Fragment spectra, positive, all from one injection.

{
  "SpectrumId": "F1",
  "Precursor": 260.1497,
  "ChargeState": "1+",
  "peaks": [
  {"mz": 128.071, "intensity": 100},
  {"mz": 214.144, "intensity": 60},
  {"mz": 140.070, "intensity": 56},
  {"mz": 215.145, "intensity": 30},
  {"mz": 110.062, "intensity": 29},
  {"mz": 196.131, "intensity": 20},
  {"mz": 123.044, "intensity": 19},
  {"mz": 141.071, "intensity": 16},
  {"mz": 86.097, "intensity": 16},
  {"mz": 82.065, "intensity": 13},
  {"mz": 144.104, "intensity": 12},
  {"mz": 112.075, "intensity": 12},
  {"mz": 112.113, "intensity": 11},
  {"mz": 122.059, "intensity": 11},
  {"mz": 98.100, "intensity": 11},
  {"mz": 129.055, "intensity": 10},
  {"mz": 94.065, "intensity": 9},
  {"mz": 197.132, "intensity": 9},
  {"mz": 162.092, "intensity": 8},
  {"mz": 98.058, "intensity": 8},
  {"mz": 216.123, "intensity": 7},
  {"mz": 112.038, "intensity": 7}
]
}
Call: C12H22NO5+; most likely C12H21NO5 as [M+H]+. No structure assigned. RT 34 s.
Assigned peaks: 216.123 C10H18NO4+ (C2H4O lost) | 214.144 C11H20NO3+ (CH2O2 lost) | 162.092 C10H12NO+ (C2H10O4 lost) | 140.070 C7H10NO2+ | 129.055 C6H9O3+ | 128.071 C6H10NO2+ | 123.044 C7H7O2+ | 122.059 C7H8NO+ | 112.075 C6H10NO+ | 112.038 C5H6NO2+ | 94.065 C6H8N+ | 86.097 C5H12N+ | 82.065 C5H8N+
Candidates for C12H21NO5 [M+H]+, with the chance of each: 0.17 CC(=O)C(CCC(=O)O)NC(CC(C)C)C(=O)O (in silico) | 0.83 not listed

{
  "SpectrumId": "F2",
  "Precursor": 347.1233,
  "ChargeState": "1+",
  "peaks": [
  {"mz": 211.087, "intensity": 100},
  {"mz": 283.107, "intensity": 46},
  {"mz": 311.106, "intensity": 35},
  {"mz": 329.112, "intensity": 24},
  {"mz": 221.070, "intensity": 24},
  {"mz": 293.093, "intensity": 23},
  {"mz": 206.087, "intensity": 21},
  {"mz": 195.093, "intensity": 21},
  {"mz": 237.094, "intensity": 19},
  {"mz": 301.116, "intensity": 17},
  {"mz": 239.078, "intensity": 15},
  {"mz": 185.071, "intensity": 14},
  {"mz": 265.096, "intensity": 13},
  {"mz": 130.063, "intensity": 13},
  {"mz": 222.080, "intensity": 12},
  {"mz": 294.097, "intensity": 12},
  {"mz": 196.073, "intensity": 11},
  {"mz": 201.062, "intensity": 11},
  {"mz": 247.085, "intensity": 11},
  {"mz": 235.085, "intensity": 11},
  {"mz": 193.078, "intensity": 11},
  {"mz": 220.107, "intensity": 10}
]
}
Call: C17H19N2O6+; most likely C17H18N2O6 as [M+H]+. No structure assigned. RT 143 s.
Assigned peaks: 329.112 C17H17N2O5+ (H2O lost) | 294.097 C14H16NO6+ (C3H3N lost) | 293.093 C17H13N2O3+ (3 H2O lost) | 283.107 C16H15N2O3+ (CH2O2 + H2O lost) | 265.096 C16H13N2O2+ (CH6O4 lost) | 239.078 C11H13NO5+• | 235.085 C12H13NO4+• | 221.070 C14H9N2O+ | 211.087 C13H11N2O+ | 196.073 C10H12O4+• | 185.071 C11H9N2O+
Candidates for C17H18N2O6 [M+H]+, with the chance of each: 0.48 Nifedipine, COC(=O)C1=C(C)NC(C)=C(C(=O)OC)C1c1ccccc1[N+](=O)[O-] | 0.03 C#Cc1cc2ccc(NC(C=O)C(O)C(O)C(O)CO)cc2[nH]c1=O | 0.03 O=C(O)C(O)C(O)C(O)C(O)Cc1nc2cc3ccccc3cc2[nH]1 | 0.46 not listed

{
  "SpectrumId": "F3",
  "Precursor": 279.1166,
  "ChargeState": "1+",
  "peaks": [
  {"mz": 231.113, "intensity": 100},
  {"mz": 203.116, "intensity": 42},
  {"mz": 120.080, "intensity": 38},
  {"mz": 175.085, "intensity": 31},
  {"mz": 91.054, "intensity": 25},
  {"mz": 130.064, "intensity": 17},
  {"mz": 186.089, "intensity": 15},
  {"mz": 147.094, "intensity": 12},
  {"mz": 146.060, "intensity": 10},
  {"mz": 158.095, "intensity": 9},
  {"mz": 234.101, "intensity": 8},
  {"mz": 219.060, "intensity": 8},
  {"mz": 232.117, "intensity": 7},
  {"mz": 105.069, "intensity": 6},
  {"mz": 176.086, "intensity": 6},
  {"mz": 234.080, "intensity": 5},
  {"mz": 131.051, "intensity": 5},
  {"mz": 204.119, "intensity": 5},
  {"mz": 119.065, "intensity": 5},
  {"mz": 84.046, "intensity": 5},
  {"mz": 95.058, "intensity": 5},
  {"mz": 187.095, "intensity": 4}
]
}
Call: C14H19N2O2S+; most likely C14H18N2O2S as [M+H]+. No structure assigned. RT 206 s.
Assigned peaks: 231.113 C13H15N2O2+ (CH4S lost) | 175.085 C10H11N2O+ | 147.094 C6H15N2S+ | 146.060 C9H8NO+ | 131.051 C6H11OS+ | 130.064 C9H8N+ | 120.080 C8H10N+ | 105.069 C8H9+ | 91.054 C7H7+
Candidates for C14H18N2O2S [M+H]+, with the chance of each: 0.21 3-benzyl-6-(2-methylsulfanylethyl)piperazine-2,5-dione, CSCCC1NC(=O)C(Cc2ccccc2)NC1=O (in silico) | 0.79 not listed

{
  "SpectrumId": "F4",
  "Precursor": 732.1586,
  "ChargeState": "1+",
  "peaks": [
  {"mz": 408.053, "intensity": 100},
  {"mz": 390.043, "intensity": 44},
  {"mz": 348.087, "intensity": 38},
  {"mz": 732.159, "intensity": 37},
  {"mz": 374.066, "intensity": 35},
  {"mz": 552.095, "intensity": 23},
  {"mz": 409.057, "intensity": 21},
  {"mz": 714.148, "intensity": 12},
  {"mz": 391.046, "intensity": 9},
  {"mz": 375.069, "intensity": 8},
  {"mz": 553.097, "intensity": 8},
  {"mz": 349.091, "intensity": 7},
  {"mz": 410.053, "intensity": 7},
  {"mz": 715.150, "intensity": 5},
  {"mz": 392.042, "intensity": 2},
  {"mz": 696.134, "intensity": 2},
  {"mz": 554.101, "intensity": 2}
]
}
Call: The ion is best explained as C27H33F3NO19+. RT 219 s.
Assigned peaks: 732.159 C27H33F3NO19+ precursor | 714.148 C27H31F3NO18+ (H2O lost) | 552.095 C21H21F3NO13+ | 408.053 C15H13F3NO9+

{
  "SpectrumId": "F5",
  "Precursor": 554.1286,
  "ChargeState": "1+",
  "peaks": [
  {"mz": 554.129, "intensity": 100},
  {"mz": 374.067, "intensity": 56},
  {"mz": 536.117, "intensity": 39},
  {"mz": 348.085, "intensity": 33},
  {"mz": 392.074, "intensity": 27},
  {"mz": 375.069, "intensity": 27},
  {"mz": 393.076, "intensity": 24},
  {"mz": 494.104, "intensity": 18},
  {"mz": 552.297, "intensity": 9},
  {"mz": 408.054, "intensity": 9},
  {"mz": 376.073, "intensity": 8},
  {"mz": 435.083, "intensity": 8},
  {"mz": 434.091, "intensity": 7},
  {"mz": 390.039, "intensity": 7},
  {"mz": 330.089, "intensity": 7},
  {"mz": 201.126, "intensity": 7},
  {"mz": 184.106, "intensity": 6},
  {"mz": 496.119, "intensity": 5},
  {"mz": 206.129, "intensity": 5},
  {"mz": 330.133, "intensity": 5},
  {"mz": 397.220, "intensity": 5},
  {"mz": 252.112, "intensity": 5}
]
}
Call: Formula only (level 4): C20H20FN7O11, [M+H]+. RT 221 s.
Assigned peaks: 554.129 C20H21FN7O11+ precursor | 536.117 C20H19FN7O10+ (H2O lost) | 496.119 C18H19FN7O9+ (C2H2O2 lost) | 494.104 C18H17FN7O9+ (C2H4O2 lost) | 434.091 C12H16N7O11+ | 393.076 C14H13N6O8+ | 392.074 C14H11FN7O6+ | 348.085 C13H11FN7O4+ | 252.112 C15H14N3O+ | 184.106 C6H12N6O+•

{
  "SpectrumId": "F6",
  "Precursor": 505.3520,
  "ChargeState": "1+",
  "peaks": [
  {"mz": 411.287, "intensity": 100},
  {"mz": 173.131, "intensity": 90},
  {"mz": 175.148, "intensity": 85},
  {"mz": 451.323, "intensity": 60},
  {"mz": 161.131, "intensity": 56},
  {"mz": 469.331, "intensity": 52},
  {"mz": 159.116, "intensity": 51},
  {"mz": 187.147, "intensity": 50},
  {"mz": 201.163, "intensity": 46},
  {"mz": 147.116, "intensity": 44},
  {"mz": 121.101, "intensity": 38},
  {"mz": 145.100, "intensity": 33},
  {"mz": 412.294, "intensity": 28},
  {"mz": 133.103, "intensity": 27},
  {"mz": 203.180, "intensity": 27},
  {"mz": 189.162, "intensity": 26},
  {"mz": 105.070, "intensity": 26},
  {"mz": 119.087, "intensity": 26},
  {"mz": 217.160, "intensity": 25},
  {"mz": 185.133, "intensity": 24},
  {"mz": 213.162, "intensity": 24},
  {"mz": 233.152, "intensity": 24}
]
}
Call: C30H49O6+; most likely C30H48O6 as [M+H]+. No structure assigned. RT 319 s.
Assigned peaks: 469.331 C30H45O4+ (2 H2O lost) | 411.287 C27H39O3+ (C3H10O3 lost) | 233.152 C15H21O2+ | 201.163 C15H21+ | 175.148 C13H19+ | 173.131 C13H17+ | 161.131 C12H17+ | 159.116 C12H15+ | 147.116 C11H15+ | 145.100 C11H13+ | 121.101 C9H13+ | 105.070 C8H9+
Candidates for C30H48O6 [M+H]+, with the chance of each: 0.11 Myrianthic acid, CC1CCC2(C(=O)O)CCC3(C)C(=CCC4C5(C)CC(O)C(O)C(C)(CO)C5CCC43C)C2C1(C)O | 0.03 1,2,3,19-Tetrahydroxyurs-12-en-28-oic acid, CC1CCC2(C(=O)O)CCC3(C)C(=CCC4C5(C)C(O)C(O)C(O)C(C)(C)C5CCC43C)C2C1(C)O | 0.86 not listed

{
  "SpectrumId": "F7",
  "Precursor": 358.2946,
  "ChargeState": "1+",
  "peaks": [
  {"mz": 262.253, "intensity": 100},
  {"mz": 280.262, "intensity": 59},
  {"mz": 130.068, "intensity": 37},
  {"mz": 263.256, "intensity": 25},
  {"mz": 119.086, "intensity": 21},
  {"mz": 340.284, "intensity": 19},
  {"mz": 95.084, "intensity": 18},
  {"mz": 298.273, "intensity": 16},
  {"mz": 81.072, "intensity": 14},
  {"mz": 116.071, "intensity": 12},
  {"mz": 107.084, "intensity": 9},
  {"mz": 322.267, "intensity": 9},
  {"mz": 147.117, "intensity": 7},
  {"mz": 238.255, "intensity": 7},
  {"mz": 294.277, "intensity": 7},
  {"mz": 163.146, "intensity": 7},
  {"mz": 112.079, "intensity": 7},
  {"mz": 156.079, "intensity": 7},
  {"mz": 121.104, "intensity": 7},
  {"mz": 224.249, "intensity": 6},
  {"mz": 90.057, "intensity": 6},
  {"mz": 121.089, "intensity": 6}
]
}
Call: Ion formula C20H40NO4+; adduct and structure open. RT 380 s.
Assigned peaks: 340.284 C20H38NO3+ (H2O lost) | 298.273 C18H36NO2+ (C2H4O2 lost) | 294.277 C19H36NO+ (CH2O2 + H2O lost) | 280.262 C18H34NO+ (C2H6O3 lost) | 262.253 C18H32N+ (C2H8O4 lost) | 147.117 C11H15+ | 119.086 C9H11+ | 107.084 C8H11+

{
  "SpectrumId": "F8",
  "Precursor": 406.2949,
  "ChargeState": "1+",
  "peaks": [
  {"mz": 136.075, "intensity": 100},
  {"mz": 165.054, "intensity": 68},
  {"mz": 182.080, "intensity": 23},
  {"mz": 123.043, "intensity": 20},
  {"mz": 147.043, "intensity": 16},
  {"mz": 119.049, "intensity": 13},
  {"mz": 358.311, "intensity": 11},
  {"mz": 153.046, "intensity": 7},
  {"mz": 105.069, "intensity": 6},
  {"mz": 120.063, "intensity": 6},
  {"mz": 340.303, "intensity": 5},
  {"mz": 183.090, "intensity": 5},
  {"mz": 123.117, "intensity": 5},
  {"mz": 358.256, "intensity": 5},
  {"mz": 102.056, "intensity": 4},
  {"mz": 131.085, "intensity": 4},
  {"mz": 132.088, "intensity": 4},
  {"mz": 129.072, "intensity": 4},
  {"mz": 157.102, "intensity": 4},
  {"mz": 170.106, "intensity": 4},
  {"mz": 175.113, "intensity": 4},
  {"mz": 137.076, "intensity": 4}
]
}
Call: C24H39NO4, [M+H]+: Tyr-C15:0 or an isomer (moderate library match). CCCCCCCCCCCCCCC(=O)NC(Cc1ccc(O)cc1)C(=O)O Chain isomers are possible. RT 424 s.
Assigned peaks: 182.080 C9H12NO3+ | 165.054 C9H9O3+ | 147.043 C9H7O2+ | 136.075 C8H10NO+ | 123.043 C7H7O2+ | 119.049 C8H7O+

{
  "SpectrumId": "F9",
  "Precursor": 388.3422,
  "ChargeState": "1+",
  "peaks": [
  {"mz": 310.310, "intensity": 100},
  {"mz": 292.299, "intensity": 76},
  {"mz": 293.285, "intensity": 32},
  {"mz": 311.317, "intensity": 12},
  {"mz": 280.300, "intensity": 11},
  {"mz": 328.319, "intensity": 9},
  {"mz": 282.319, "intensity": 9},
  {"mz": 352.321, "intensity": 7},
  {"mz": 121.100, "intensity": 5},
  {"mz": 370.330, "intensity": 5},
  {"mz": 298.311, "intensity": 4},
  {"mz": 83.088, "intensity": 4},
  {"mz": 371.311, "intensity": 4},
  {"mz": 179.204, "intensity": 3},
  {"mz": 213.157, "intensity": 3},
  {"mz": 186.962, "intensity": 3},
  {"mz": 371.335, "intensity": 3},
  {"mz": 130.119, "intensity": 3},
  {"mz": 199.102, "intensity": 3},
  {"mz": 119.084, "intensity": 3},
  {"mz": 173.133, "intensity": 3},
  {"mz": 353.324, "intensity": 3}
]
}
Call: C22H46NO4+; most likely C22H45NO4 as [M+H]+. No structure assigned. RT 438 s.
Assigned peaks: 370.330 C22H44NO3+ (H2O lost) | 352.321 C22H42NO2+ (2 H2O lost) | 328.319 C20H42NO2+ (C2H4O2 lost) | 310.310 C20H40NO+ (C2H6O3 lost) | 298.311 C19H40NO+ (C3H6O3 lost) | 292.299 C20H38N+ (C2H8O4 lost) | 280.300 C19H38N+

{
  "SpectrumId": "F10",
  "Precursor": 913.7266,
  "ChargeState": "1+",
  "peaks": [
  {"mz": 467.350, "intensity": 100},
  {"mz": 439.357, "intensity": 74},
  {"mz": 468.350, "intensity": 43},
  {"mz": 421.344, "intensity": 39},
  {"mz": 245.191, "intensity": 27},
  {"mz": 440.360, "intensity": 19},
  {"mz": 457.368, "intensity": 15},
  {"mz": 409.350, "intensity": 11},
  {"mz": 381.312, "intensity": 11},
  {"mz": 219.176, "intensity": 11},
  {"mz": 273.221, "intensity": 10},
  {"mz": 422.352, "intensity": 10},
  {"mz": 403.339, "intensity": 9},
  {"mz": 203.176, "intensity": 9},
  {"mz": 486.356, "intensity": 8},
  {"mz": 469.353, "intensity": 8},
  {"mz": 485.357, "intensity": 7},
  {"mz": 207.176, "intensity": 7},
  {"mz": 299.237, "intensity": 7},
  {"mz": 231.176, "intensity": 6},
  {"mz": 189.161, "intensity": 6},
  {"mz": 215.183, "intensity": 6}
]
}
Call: Ion formula C60H97O6+; adduct and structure open. RT 448 s.
Assigned peaks: 467.350 C31H47O3+ | 457.368 C30H49O3+ | 439.357 C30H47O2+ | 422.352 C30H46O+• | 421.344 C30H45O+ | 403.339 C23H47O5+ | 299.237 C21H31O+ | 273.221 C19H29O+

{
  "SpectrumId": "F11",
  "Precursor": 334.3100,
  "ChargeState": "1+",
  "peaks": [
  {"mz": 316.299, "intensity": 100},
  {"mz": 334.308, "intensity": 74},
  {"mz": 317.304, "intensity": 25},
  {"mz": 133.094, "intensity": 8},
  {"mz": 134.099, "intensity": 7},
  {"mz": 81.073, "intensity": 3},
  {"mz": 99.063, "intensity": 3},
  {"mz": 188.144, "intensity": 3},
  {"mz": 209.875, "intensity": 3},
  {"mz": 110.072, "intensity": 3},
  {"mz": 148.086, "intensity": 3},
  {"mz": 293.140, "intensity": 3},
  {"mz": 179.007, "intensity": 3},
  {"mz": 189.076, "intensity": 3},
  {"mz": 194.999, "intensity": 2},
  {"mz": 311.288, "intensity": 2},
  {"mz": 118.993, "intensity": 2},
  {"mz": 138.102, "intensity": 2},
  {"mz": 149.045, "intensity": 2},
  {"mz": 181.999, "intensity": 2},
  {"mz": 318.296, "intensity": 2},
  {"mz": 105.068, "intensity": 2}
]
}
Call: Ion formula C22H40NO+; adduct and structure open. RT 519 s.
Assigned peaks: 334.308 C22H40NO+ precursor | 316.299 C22H38N+ (H2O lost)

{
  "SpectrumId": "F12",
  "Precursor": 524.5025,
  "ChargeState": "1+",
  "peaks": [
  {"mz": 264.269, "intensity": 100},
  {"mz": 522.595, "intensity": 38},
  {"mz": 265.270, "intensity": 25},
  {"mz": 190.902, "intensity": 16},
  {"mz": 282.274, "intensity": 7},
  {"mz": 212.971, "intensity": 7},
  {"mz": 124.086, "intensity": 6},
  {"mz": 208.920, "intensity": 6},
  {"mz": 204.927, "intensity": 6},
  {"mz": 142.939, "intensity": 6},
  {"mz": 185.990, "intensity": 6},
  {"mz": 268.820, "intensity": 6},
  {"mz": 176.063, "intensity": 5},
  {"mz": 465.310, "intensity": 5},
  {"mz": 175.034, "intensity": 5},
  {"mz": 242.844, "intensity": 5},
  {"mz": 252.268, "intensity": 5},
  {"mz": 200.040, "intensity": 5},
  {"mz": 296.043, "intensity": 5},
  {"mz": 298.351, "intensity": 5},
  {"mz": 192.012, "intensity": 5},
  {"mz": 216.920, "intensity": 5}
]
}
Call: C33H66NO3+; most likely C33H65NO3 as [M+H]+. No structure assigned. RT 609 s.
Assigned peaks: 264.269 C18H34N+ | 252.268 C17H34N+

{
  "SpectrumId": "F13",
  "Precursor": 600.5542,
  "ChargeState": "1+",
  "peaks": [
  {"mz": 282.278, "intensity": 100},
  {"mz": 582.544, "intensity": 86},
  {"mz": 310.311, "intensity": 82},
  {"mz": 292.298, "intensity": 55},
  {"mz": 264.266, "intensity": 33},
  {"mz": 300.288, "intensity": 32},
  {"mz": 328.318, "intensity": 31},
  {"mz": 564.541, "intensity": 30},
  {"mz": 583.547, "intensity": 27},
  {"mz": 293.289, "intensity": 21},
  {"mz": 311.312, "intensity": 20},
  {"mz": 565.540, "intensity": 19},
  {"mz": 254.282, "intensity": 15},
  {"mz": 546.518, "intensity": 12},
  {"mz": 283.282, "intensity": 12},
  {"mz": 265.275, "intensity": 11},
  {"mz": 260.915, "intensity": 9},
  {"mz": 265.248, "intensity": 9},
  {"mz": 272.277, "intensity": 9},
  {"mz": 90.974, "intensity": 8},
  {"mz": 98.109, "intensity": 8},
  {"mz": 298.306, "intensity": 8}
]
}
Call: C36H74NO5+; most likely C36H73NO5 as [M+H]+. No structure assigned. RT 621 s.
Assigned peaks: 582.544 C36H72NO4+ (H2O lost) | 300.288 C18H38NO2+ | 292.298 C20H38N+ | 282.278 C18H36NO+

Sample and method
Species: Mus musculus
Acquired on: impact
Method: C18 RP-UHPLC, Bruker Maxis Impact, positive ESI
Material: caecum tissue
Health: healthy
Extract: methanol-water (1:1)
Title: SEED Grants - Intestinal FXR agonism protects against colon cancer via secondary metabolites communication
Keywords: SEED Grants, Mouse, GNPS, Metabolomics
Accession: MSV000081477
